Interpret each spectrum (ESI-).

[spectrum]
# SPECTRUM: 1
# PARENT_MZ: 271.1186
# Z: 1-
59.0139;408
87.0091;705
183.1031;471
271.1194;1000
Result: Ion formula C13H19O6-; adduct and structure open. Confidence 0.99. Observed at 1000 s. CE 30.
Annotated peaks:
- m/z 271.1194 C13H19O6- precursor
- m/z 183.1031 C10H15O3- (C3H4O3 lost)
- m/z 87.0091 C3H3O3-
- m/z 59.0139 C2H3O2-

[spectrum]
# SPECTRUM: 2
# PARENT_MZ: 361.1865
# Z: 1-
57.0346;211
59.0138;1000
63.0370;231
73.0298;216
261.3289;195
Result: Ion formula C17H29O8-; adduct and structure open. Confidence 0.99. Observed at 1000 s. CE 30.
Annotated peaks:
- m/z 73.0298 C3H5O2-
- m/z 59.0138 C2H3O2-
- m/z 57.0346 C3H5O-

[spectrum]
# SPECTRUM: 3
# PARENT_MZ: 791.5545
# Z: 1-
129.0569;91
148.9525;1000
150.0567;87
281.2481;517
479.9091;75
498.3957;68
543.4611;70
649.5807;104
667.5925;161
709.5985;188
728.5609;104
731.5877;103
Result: Unknown. Observed at 1000 s. CE 30.

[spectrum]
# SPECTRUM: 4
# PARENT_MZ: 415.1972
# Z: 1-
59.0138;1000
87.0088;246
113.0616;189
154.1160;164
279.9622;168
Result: Ion formula C20H31O9-; adduct and structure open. Confidence 0.98. Observed at 1001 s. CE 30.
Annotated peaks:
- m/z 113.0616 C6H9O2-
- m/z 87.0088 C3H3O3-
- m/z 59.0138 C2H3O2-

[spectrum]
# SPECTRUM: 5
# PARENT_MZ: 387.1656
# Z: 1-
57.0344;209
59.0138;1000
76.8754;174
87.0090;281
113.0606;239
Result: Ion formula C18H27O9-; adduct and structure open. Confidence 0.96. Observed at 1001 s. CE 30.
Annotated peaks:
- m/z 113.0606 C6H9O2-
- m/z 87.0090 C3H3O3-
- m/z 59.0138 C2H3O2-
- m/z 57.0344 C3H5O-

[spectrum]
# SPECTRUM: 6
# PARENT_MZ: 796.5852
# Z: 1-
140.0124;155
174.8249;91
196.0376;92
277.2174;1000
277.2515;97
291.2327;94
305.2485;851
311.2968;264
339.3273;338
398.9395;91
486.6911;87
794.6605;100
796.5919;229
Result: phosphatidylethanolamine; PE 40:3; C45H84NO8P; [M-H]-. Only the total of carbons and double bonds is known. Observed at 1002 s. CE 30.
Annotated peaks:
- m/z 796.5919 C45H83NO8P- precursor
- m/z 339.3273 C22H43O2-
- m/z 305.2485 C20H33O2-
- m/z 291.2327 C19H31O2-
- m/z 277.2174 C18H29O2-
- m/z 196.0376 C5H11NO5P-
- m/z 140.0124 C2H7NO4P-

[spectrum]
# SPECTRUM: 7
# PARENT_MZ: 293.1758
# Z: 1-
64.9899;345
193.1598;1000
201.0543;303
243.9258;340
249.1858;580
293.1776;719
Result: Unassigned. Observed at 1002 s. CE 30.

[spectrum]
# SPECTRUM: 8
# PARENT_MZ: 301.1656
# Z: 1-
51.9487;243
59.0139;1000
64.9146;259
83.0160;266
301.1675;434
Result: Ion formula C15H25O6-; adduct and structure open. Confidence 0.94. Observed at 1002 s. CE 30.
Annotated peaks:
- m/z 301.1675 C15H25O6- precursor
- m/z 59.0139 C2H3O2-

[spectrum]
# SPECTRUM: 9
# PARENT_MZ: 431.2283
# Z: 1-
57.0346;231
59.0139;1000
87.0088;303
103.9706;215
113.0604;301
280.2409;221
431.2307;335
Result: Ion formula C21H35O9-; adduct and structure open. Confidence 1.00. Observed at 1002 s. CE 30.
Annotated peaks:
- m/z 431.2307 C21H35O9- precursor
- m/z 113.0604 C6H9O2-
- m/z 87.0088 C3H3O3-
- m/z 59.0139 C2H3O2-
- m/z 57.0346 C3H5O-

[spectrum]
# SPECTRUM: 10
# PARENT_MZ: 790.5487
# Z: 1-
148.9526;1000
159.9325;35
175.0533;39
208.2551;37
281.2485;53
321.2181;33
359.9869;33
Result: Unknown. Observed at 1002 s. CE 30.

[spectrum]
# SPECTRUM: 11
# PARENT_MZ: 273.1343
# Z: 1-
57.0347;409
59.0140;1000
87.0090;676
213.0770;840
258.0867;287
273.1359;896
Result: Ion formula C13H21O6-; adduct and structure open. Confidence 1.00. Observed at 1003 s. CE 30.
Annotated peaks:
- m/z 273.1359 C13H21O6- precursor
- m/z 213.0770 C10H13O5- (C3H8O lost)
- m/z 87.0090 C3H3O3-
- m/z 59.0140 C2H3O2-
- m/z 57.0347 C3H5O-

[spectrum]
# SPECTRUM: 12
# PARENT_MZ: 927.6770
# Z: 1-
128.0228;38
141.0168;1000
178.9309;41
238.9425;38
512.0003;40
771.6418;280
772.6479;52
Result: Unassigned. Observed at 1003 s. CE 30.

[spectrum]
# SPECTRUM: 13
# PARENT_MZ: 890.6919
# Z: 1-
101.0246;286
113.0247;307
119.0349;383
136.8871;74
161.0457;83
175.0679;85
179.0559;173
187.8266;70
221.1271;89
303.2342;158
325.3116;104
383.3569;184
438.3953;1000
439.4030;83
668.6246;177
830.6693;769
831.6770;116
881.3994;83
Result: C49H96NO12-; most likely C47H93NO10 as [M+CH3COO]-. No structure assigned. Confidence 0.96. Observed at 1003 s. CE 30.
Annotated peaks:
- m/z 438.3953 C27H52NO3-
- m/z 325.3116 C21H41O2-
- m/z 179.0559 C6H11O6-
- m/z 161.0457 C6H9O5-
- m/z 119.0349 C4H7O4-
- m/z 113.0247 C5H5O3-
- m/z 101.0246 C4H5O3-

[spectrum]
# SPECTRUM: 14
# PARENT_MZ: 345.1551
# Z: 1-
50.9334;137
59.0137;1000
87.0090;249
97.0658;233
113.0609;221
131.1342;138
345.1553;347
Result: Ion formula C16H25O8-; adduct and structure open. Confidence 0.97. Observed at 1003 s. CE 30.
Annotated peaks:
- m/z 345.1553 C16H25O8- precursor
- m/z 113.0609 C6H9O2-
- m/z 97.0658 C6H9O-
- m/z 87.0090 C3H3O3-
- m/z 59.0137 C2H3O2-

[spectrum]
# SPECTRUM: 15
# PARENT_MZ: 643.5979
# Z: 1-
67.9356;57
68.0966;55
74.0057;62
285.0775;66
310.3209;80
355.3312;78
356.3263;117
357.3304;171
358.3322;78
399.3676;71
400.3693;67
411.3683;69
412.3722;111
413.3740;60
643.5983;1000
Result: Unknown. Observed at 1003 s. CE 30.

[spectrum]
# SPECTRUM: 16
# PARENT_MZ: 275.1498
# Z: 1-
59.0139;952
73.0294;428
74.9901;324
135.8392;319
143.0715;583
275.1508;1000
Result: Ion formula C13H23O6-; adduct and structure open. Confidence 0.95. Observed at 1003 s. CE 30.
Annotated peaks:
- m/z 275.1508 C13H23O6- precursor
- m/z 143.0715 C7H11O3-
- m/z 73.0294 C3H5O2-
- m/z 59.0139 C2H3O2-

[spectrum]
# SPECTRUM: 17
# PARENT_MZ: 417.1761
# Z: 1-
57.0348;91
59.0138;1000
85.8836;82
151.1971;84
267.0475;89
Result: Ion formula C19H29O10-; adduct and structure open. Confidence 0.97. Observed at 1004 s. CE 30.
Annotated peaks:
- m/z 59.0138 C2H3O2-
- m/z 57.0348 C3H5O-

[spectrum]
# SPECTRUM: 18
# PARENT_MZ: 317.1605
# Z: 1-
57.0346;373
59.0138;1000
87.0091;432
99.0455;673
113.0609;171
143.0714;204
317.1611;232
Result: Ion formula C15H25O7-; adduct and structure open. Confidence 0.92. Observed at 1004 s. CE 30.
Annotated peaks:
- m/z 317.1611 C15H25O7- precursor
- m/z 143.0714 C7H11O3-
- m/z 113.0609 C6H9O2-
- m/z 99.0455 C5H7O2-
- m/z 87.0091 C3H3O3-
- m/z 59.0138 C2H3O2-
- m/z 57.0346 C3H5O-

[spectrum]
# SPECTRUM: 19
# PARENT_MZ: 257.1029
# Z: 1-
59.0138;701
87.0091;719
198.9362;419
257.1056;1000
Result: Ion formula C12H17O6-; adduct and structure open. Confidence 0.98. Observed at 1004 s. CE 30.
Annotated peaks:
- m/z 257.1056 C12H17O6- precursor
- m/z 87.0091 C3H3O3-
- m/z 59.0138 C2H3O2-

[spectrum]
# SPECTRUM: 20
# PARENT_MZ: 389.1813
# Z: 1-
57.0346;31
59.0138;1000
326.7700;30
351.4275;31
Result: Ion formula C18H29O9-; adduct and structure open. Confidence 0.95. Observed at 1004 s. CE 30.
Annotated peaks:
- m/z 59.0138 C2H3O2-

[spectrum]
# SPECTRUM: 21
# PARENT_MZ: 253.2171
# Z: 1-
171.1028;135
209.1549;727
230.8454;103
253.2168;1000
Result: Ion formula C16H29O2-; adduct and structure open. May be an in-source fragment. Confidence 1.00. Observed at 1004 s. CE 30.
Annotated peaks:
- m/z 253.2168 C16H29O2- precursor
- m/z 209.1549 C13H21O2- (C3H8 lost)

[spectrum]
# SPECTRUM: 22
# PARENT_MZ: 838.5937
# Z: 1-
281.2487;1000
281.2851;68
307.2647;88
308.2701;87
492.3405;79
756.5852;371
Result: Not annotated. Observed at 1005 s. CE 30.

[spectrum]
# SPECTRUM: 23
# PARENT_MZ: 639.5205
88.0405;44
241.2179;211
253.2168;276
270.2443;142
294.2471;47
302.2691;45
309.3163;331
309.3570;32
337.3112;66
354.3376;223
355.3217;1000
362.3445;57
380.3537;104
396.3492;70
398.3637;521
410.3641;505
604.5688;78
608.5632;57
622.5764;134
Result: Not annotated. Observed at 1005 s. CE 30.

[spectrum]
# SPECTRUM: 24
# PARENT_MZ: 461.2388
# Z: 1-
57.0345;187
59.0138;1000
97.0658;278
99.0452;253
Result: Ion formula C22H37O10-; adduct and structure open. Confidence 0.96. Observed at 1005 s. CE 30.
Annotated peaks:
- m/z 99.0452 C5H7O2-
- m/z 97.0658 C6H9O-
- m/z 59.0138 C2H3O2-
- m/z 57.0345 C3H5O-

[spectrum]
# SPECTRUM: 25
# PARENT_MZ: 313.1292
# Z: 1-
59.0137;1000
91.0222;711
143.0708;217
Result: Ion formula C15H21O7-; adduct and structure open. This ion alone may not settle the call. Confidence 0.90. Observed at 1005 s. CE 30.
Annotated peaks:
- m/z 143.0708 C7H11O3-
- m/z 59.0137 C2H3O2-

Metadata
Species: Caenorhabditis elegans
Instrument: Thermo Orbitrap ID-X Tribrid
Study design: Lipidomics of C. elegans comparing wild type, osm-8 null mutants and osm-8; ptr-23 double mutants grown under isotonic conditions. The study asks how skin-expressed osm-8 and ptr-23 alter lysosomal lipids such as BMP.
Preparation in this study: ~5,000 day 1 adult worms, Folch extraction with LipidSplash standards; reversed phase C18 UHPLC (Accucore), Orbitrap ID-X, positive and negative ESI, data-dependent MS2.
Run details: material: whole worms (day 1 adults); genotype: osm-8(dr170) ptr-23(dr180) double mutant; method: negative mode lipidomics, C18; medium: NGM plates with OP50, 51 mM NaCl; time: day 1 adult
Title: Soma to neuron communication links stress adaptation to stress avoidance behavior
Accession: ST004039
